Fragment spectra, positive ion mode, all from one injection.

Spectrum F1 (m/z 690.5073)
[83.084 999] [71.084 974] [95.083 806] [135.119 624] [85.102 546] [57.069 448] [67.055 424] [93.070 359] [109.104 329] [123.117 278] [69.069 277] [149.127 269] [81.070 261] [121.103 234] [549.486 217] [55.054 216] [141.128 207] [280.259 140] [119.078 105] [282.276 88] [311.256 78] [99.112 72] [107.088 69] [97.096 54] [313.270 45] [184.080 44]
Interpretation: Ion formula C37H73NO8P+; adduct and structure open. (p = 1.00). Retention time: 2035 s.
Fragment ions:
- 549.486 C35H65O4+ loss of C2H8NO4P
- 311.256 C19H35O3+
- 141.128 C9H17O+
- 123.117 C9H15+
- 93.070 C7H9+
- 85.102 C6H13+
- 83.084 C6H11+
- 81.070 C6H9+
- 71.084 C5H11+
- 69.069 C5H9+
- 57.069 C4H9+
- 55.054 C4H7+

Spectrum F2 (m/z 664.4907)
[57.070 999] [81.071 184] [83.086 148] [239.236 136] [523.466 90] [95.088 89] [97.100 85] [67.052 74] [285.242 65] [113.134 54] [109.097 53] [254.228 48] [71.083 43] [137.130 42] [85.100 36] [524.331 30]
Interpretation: Ion formula C35H71NO8P+; adduct and structure open. Class: Glycerophospholipids. (p = 0.96). Retention time: 1741 s.
Fragment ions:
- 285.242 C17H33O3+
- 239.236 C16H31O+
- 97.100 C7H13+
- 83.086 C6H11+
- 57.070 C4H9+

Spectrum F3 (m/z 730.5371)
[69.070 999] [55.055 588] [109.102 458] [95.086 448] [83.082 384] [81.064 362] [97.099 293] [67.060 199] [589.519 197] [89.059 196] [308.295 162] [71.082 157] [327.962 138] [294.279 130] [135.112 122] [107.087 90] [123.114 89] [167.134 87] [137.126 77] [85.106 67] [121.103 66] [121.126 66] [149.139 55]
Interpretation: Likely formula C40H76NO8P ([M+H]+, ion C40H77NO8P+). Class: Glycerophospholipids. (p = 1.00). Retention time: 1735 s.
Fragment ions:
- 589.519 C38H69O4+ loss of C2H8NO4P
- 308.295 C20H38NO+
- 294.279 C19H36NO+
- 95.086 C7H11+
- 69.070 C5H9+
- 55.055 C4H7+

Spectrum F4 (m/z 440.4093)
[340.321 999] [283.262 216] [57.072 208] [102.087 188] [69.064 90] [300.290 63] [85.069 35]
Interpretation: Likely formula C27H53NO3 ([M+H]+, ion C27H54NO3+). (p = 0.95). Retention time: 1777 s.
Fragment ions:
- 340.321 C21H42NO2+ loss of C6H12O
- 300.290 C18H38NO2+ loss of C9H16O
- 283.262 C18H35O2+ loss of C9H19NO
Candidates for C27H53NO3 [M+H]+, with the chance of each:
- 20% CCCCCCCCCCCCCCCC(=O)OCCN1C(C)(C)CC(O)CC1(C)C (in silico)
- 80% something else

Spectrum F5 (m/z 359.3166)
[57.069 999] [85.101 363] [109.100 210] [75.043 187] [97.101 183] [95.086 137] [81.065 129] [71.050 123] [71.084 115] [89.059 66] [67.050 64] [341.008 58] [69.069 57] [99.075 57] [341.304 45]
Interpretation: Lipid MG 18:0 (C21H42O4, [M+H]+); chains and positions are not fixed. (p = 0.93). Retention time: 1770 s.
Fragment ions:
- 341.304 C21H41O3+ loss of H2O
- 109.100 C8H13+
- 97.101 C7H13+
- 95.086 C7H11+
- 85.101 C6H13+
- 75.043 C3H7O2+
- 71.084 C5H11+
- 71.050 C4H7O+
- 69.069 C5H9+
- 57.069 C4H9+

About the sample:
Acquired on: 6530A Q-TOF LC/MS
Study design: Untargeted metabolomics of Vibrio cholerae grown as planktonic cells or biofilm and exposed to a sublethal dose of silver nanoparticles or left unexposed. The design has four groups (growth mode by AgNP exposure) to test whether the metabolic response depends on growth mode.
Preparation in this study: Cells washed with PBS, extracted with methanol:acetonitrile:ethyl acetate (1:1:1) by sonication, resuspended in water:acetonitrile 80:20. Nano-LC C18 with Q-TOF 6530 in positive mode, data-dependent MS2.
Run type: pooled QC
Dataset: Vibrio cholerae in planktonic and biofilm growth modes exposed to Ag nanoparticles
